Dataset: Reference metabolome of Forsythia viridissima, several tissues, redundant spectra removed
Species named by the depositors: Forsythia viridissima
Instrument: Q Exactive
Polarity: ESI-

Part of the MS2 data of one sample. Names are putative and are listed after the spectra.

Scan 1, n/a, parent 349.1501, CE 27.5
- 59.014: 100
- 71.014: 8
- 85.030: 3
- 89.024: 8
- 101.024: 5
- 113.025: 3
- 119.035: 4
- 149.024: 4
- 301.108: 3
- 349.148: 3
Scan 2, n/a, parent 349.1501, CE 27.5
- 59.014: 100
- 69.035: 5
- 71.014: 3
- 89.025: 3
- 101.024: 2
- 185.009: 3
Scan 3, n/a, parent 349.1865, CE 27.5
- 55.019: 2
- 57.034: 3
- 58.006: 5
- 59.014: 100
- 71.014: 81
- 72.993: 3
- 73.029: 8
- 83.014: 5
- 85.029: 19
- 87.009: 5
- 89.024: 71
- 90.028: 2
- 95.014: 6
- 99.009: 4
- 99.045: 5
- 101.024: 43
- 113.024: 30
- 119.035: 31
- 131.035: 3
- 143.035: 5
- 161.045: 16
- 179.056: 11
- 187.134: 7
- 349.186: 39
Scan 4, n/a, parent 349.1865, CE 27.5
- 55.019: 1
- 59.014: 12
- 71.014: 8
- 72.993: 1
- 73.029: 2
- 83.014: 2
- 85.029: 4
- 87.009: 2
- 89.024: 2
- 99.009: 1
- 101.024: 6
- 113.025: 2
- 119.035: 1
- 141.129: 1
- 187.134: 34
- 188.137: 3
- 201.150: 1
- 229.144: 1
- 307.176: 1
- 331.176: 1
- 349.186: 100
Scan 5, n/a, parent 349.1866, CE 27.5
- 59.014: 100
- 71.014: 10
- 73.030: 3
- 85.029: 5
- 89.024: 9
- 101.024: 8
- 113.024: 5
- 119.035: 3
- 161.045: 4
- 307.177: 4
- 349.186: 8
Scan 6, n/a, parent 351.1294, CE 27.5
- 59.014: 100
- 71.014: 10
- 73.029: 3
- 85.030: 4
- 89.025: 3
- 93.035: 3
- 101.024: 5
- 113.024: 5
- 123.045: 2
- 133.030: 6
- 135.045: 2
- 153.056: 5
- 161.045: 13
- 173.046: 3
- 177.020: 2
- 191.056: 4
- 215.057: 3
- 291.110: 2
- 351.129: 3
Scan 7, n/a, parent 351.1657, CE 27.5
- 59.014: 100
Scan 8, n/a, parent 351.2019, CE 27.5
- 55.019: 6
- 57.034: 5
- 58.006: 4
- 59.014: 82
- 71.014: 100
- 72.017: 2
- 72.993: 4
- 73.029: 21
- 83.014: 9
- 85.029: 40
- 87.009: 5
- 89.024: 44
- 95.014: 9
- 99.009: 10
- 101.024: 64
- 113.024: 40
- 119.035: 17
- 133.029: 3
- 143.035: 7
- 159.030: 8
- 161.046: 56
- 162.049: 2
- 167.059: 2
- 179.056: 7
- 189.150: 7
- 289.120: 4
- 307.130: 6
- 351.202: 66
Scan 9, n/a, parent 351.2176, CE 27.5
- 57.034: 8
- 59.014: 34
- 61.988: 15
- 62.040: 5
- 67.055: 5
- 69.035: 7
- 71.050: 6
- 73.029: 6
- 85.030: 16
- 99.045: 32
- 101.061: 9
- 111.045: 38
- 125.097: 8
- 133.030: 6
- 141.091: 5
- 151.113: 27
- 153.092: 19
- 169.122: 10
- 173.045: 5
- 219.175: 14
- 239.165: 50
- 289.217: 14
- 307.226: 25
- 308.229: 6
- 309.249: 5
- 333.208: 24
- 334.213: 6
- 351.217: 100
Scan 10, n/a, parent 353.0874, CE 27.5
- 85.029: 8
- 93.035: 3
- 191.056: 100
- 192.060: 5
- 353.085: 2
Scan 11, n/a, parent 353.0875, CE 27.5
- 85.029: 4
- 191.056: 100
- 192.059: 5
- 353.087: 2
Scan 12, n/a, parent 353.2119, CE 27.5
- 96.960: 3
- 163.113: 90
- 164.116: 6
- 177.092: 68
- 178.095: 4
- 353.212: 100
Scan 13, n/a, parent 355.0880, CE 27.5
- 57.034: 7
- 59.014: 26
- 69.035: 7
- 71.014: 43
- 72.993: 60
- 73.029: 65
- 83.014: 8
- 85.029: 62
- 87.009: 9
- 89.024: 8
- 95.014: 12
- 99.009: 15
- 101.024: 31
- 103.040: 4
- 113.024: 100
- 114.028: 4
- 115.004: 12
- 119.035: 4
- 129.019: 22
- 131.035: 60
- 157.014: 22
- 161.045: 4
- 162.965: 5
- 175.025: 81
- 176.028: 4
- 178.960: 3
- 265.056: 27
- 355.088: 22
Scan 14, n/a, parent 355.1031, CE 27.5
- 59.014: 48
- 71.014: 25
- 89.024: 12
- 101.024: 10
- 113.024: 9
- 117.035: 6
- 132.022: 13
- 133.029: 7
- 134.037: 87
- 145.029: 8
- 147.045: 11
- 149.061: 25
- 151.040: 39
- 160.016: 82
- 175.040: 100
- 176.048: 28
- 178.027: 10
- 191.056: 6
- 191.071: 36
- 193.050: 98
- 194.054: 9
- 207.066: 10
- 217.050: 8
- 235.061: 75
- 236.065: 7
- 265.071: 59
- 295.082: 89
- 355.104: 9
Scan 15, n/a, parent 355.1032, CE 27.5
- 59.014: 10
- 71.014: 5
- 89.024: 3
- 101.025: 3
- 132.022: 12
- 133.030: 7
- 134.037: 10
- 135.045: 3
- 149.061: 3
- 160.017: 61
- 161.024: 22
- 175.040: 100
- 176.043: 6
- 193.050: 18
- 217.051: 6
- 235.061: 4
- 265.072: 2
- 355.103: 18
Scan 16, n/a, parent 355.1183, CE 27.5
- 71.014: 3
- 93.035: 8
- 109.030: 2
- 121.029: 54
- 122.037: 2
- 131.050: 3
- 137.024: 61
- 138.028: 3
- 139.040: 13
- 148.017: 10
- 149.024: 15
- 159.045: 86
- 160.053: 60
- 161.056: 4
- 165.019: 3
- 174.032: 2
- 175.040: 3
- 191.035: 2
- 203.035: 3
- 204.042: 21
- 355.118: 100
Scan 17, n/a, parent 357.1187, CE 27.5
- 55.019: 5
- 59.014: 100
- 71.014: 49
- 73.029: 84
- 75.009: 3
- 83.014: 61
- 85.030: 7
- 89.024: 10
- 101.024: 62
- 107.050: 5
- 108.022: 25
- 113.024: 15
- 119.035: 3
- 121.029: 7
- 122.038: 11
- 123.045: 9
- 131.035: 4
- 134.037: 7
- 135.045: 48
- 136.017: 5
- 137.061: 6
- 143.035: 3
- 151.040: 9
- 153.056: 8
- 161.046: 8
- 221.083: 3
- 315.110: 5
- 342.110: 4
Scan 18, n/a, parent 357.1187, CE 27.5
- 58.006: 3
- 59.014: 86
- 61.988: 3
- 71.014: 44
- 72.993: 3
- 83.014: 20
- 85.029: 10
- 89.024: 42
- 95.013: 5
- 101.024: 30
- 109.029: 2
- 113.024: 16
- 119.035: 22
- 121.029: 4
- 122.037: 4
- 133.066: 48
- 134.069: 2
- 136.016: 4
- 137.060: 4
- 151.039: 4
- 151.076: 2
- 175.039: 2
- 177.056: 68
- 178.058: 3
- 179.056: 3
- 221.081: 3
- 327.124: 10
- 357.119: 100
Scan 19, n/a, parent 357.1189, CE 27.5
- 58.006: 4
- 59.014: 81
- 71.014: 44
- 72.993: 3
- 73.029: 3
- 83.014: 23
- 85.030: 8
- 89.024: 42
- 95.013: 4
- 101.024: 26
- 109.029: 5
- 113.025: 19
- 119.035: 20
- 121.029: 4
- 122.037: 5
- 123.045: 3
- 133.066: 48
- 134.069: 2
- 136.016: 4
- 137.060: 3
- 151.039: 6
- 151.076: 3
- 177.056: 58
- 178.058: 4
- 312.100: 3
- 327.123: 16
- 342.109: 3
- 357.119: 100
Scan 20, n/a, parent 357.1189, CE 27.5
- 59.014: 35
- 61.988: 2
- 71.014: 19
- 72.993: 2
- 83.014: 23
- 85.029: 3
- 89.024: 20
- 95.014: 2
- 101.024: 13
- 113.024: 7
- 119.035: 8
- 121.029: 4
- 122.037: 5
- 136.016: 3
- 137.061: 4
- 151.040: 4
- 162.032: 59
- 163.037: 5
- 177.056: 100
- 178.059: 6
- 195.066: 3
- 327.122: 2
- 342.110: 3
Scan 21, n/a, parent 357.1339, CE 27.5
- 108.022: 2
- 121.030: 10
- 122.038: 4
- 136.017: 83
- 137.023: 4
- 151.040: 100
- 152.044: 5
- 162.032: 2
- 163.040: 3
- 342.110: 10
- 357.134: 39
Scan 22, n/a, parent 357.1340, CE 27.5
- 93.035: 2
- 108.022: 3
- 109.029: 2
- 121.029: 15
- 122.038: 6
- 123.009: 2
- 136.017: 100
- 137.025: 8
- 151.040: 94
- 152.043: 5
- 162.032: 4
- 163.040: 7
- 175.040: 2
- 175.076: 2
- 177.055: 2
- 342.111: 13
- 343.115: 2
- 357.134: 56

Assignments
1 (349.1501): The ion is C15H25O9-.
2 (349.1501): The ion is C15H25O9-.
3 (349.1865): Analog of 2-(6-hydroxy-2,6-dimethylocta-2,7-dienoxy)-6-(hydroxymethyl)oxane-3,4,5-triol (C=CC(C)(O)CCC=C(C)COC1OC(CO)C(O)C(O)C1O); mass difference +18.0106, +H2O. That gives C16H29O8-. Probably water added: a hydrated form, or a less dehydrated ion of the same compound; the site is not known.
4 (349.1865): Ion C16H29O8-, likely [M-H]- of C16H30O8; structure open. Class: Fatty Acyls.
Ranked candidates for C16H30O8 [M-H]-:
  CCCCCCCCC(OC1OC(CO)C(O)C(O)C1O)C(=O)O (in silico) 0.16
  none of these 0.84
5 (349.1866): The ion is C16H29O8-. Class: Fatty Acyls.
6 (351.1294): Ion C14H23O10-, likely [M-H]- of C14H24O10; structure open.
7 (351.1657): The ion is C15H27O9-.
Ranked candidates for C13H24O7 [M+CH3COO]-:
  CCC=CC(O)CCOC1OC(CO)C(O)C(O)C1O 0.05
  OCC1CCC(OC2OC(CO)C(O)C(O)C2O)CC1 0.03
  Heptopyranosides, CCCCCCC(=O)OC1OC(CO)C(O)C(O)C1O 0.03
  none of these 0.89
8 (351.2019): Fragment formulas: 71.014 C3H3O2-, 59.014 C2H3O2-. Ion C16H31O8-, likely [M-H]- of C16H32O8; structure open.
9 (351.2176): Peaks explained: 239.165 C14H23O3-, 111.045 C6H7O2-, 99.045 C5H7O2-, 59.014 C2H3O2-. The ion is C20H31O5-.
10 (353.0874): Losses: C9H6O3 (a caffeoyl unit) to 191.056. Characteristic ions: 191.056 quinate. Level 2: Chlorogenic Acid | C16H18O9 | [M-H]- | O=C(C=Cc1ccc(O)c(O)c1)OC1CC(O)(C(=O)O)CC(O)C1O The isomer 1-Caffeoylquinic acid (O=C(C=Cc1ccc(O)c(O)c1)OC1(C(=O)O)CC(O)C(O)C(O)C1) fits about as well. Belongs to Organic oxygen compounds > Organooxygen compounds.
11 (353.0875): Best structure, with high confidence: Chlorogenic Acid, O=C(C=Cc1ccc(O)c(O)c1)OC1CC(O)(C(=O)O)CC(O)C1O (C16H18O9, [M-H]-). Class: Organooxygen compounds.
Ranked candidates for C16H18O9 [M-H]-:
  Chlorogenic Acid, O=C(C=Cc1ccc(O)c(O)c1)OC1CC(O)(C(=O)O)CC(O)C1O 0.90
  none of these 0.10
12 (353.2119): Fragment formulas: 177.092 C11H13O2-, 163.113 C11H15O-. Ion C23H29O3-, likely [M-H]- of C23H30O3; structure open. Class: Benzene and substituted derivatives.
Ranked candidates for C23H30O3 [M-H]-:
  Cc1cc(Cc2cc(C)cc(C(C)(C)C=O)c2O)c(O)c(C(C)(C)C)c1 (in silico) 0.10
  Cc1cc(C(C)(C)C)cc(Cc2cc(C(C)(C)C)cc(C=O)c2O)c1O 0.09
  Cc1cc(Cc2cc(C=O)cc(C(C)(C)C)c2O)c(O)c(C(C)(C)C)c1 (in silico) 0.04
  bis(3-tert-butyl-2-hydroxy-5-methylphenyl)methanone, Cc1cc(C(=O)c2cc(C)cc(C(C)(C)C)c2O)c(O)c(C(C)(C)C)c1 0.03
  none of these 0.74
13 (355.0880): Ion C12H19O12-, likely [M-H]- of C12H20O12; structure open.
14 (355.1031): The ion is C16H19O9-. Class: Cinnamic acids and derivatives.
15 (355.1032): Ion C16H19O9-, likely [M-H]- of C16H20O9; structure open. Class: Cinnamic acids and derivatives.
Ranked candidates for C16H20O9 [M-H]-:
  COc1cc(C=CC(=O)OC2C(O)OC(CO)C(O)C2O)ccc1O 0.47
  HY-N2723, COc1cc(C=CC(=O)OCC2OC(O)C(O)C(O)C2O)ccc1O 0.04
  Feruloyl Hexoside, COc1cc(C=CC(=O)OC2OC(CO)C(O)C(O)C2O)ccc1O 0.04
  none of these 0.45
16 (355.1183): Ion C20H19O6-, likely [M-H]- of C20H20O6; structure open.
Ranked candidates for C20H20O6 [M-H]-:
  Acutissimalignan b, COc1cc(C=C2C(=O)OCC2Cc2ccc(O)c(OC)c2)ccc1O 0.32
  COc1ccc(CC2COC(=O)C2=Cc2ccc(O)c(O)c2)cc1OC (in silico) 0.12
  none of these 0.56
17 (357.1187): Main product ions: 101.024 C4H5O3-, 83.014 C4H3O2-, 73.029 C3H5O2-, 59.014 C2H3O2-. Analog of Hydroxytyrosol 1-O-glucoside (OCC1OC(OCCc2ccc(O)c(O)c2)C(O)C(O)C1O); mass difference +42.0106, +C2H2O. Likely C16H22O9, observed as [M-H]-. Treat the relationship as a lead only.
18 (357.1187): Ion C16H21O9-, likely [M-H]- of C16H22O9; structure open.
19 (357.1189): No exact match. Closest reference: Hydroxytyrosol 1-O-glucoside, OCC1OC(OCCc2ccc(O)c(O)c2)C(O)C(O)C1O ([M-H]- 315.1085), shifted by +42.0106 (+C2H2O). Likely C16H22O9, observed as [M-H]-. Reads as an acetyl group added. Treat the relationship as a lead only.
20 (357.1189): Ion C16H21O9-, likely [M-H]- of C16H22O9; structure open.
21 (357.1339): Level 2: pinoresinol | C20H22O6 | [M-H]- | c1(C2OCC3C(c4ccc(O)c(OC)c4)OCC23)ccc(O)c(OC)c1. Compound class: Lignans, neolignans and related compounds > Furanoid lignans.
22 (357.1340): pinoresinol, C20H22O6, [M-H]-, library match (level 2). SMILES COc1cc(C2OCC3C(c4ccc(O)c(OC)c4)OCC23)ccc1O. Class: Lignans, neolignans and related compounds / Furanoid lignans.
